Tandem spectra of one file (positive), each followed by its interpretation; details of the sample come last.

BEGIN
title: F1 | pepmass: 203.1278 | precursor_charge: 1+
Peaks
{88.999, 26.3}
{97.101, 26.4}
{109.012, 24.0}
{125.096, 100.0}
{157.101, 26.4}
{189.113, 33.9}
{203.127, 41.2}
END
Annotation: Composition C10H19O4+; not identified further. Estimated probability 0.92. Elutes at 1013 s.
Assigned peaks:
203.127 = C10H19O4+ precursor
189.113 = C9H17O4+ (loss of CH2)
125.096 = C8H13O+ (loss of C2H6O3)
97.101 = C7H13+

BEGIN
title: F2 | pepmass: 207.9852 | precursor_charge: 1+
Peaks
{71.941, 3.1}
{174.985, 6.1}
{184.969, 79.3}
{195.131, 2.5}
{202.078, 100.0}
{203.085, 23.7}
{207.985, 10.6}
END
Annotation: No annotation. Elutes at 1012 s.

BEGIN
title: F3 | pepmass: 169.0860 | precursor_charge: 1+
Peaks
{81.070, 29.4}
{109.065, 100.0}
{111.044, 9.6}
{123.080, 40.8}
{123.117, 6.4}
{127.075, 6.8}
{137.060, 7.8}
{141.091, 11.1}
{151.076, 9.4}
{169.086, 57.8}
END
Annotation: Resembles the [M+H-H2O]+ spectrum of Vanylglycol (COc1cc(C(O)CO)ccc1O, m/z 167.0703); the precursor differs by +H2. (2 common, 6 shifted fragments) Ion formula C9H13O3+. Treat the relationship as a lead only. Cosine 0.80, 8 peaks. Elutes at 1015 s.
Assigned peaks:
169.086 = C9H13O3+ precursor
151.076 = C9H11O2+ (loss of H2O)
137.060 = C8H9O2+ (loss of CH4O)
127.075 = C7H11O2+ (loss of C2H2O)
123.080 = C8H11O+ (loss of CH2O2)
111.044 = C6H7O2+ (loss of C3H6O)
109.065 = C7H9O+ (loss of C2H4O2)
81.070 = C6H9+ (loss of C3H4O3)

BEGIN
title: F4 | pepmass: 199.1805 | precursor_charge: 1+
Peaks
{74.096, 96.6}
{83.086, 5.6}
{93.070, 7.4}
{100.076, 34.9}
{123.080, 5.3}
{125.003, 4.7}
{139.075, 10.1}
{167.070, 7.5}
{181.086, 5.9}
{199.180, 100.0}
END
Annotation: Likely formula C11H22N2O ([M+H]+, ion C11H23N2O+). Likely class: Organic carbonic acids and derivatives. Estimated probability 0.94. Elutes at 1011 s.
Candidates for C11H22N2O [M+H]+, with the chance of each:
3-cyclohexyl-1,1-diethylurea, CCN(CC)C(=O)NC1CCCCC1 24%
3-(cyclopentylmethyl)-1,1-diethylurea, CCN(CC)C(=O)NCC1CCCC1 6%
other 70%
Assigned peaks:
199.180 = C11H23N2O+ precursor
100.076 = C5H10NO+ (loss of C6H13N)
93.070 = C7H9+
83.086 = C6H11+
74.096 = C4H12N+

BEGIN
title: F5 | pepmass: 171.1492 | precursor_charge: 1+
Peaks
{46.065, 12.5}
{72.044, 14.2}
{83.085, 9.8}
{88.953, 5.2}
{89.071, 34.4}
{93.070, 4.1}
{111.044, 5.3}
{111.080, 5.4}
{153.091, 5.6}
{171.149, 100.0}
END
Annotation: Likely formula C9H18N2O ([M+H]+, ion C9H19N2O+). Estimated probability 0.98. Elutes at 1015 s.
Candidates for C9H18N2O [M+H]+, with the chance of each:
3-Cyclohexyl-1,1-dimethylurea, CN(C)C(=O)NC1CCCCC1 44%
other 56%
Assigned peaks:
171.149 = C9H19N2O+ precursor
111.080 = C7H11O+ (loss of C2H8N2)
93.070 = C7H9+ (loss of C2H10N2O)
89.071 = C3H9N2O+ (loss of C6H10)
83.085 = C6H11+ (loss of C3H8N2O)
72.044 = C3H6NO+ (loss of C6H13N)
46.065 = C2H8N+

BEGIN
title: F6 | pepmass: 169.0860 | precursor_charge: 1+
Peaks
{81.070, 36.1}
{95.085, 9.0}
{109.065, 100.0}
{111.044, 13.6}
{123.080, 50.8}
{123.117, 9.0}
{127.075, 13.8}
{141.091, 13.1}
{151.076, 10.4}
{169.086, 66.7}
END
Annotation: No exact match. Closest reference: Vanylglycol, COc1cc(C(O)CO)ccc1O ([M+H-H2O]+ 167.0703), shifted by +2.0157 (+H2). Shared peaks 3, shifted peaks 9. That gives C9H13O3+. Treat the relationship as a lead only. Elutes at 1009 s.
Assigned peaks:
169.086 = C9H13O3+ precursor
151.076 = C9H11O2+ (loss of H2O)
141.091 = C8H13O2+ (loss of CO)
127.075 = C7H11O2+ (loss of C2H2O)
123.080 = C8H11O+ (loss of CH2O2)
111.044 = C6H7O2+ (loss of C3H6O)
109.065 = C7H9O+ (loss of C2H4O2)
95.085 = C7H11+ (loss of C2H2O3)
81.070 = C6H9+ (loss of C3H4O3)

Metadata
Listed for the study as a whole: Synechococcus, environmental samples
Acquired on: Orbitrap Exploris 480
Preparation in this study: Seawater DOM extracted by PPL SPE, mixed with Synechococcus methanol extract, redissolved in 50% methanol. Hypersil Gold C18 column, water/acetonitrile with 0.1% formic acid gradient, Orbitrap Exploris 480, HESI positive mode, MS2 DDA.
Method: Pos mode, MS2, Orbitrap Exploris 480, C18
Material: marine DOM extract only
Title: DOM Interlab Ring Trial LCMS - Lab 26
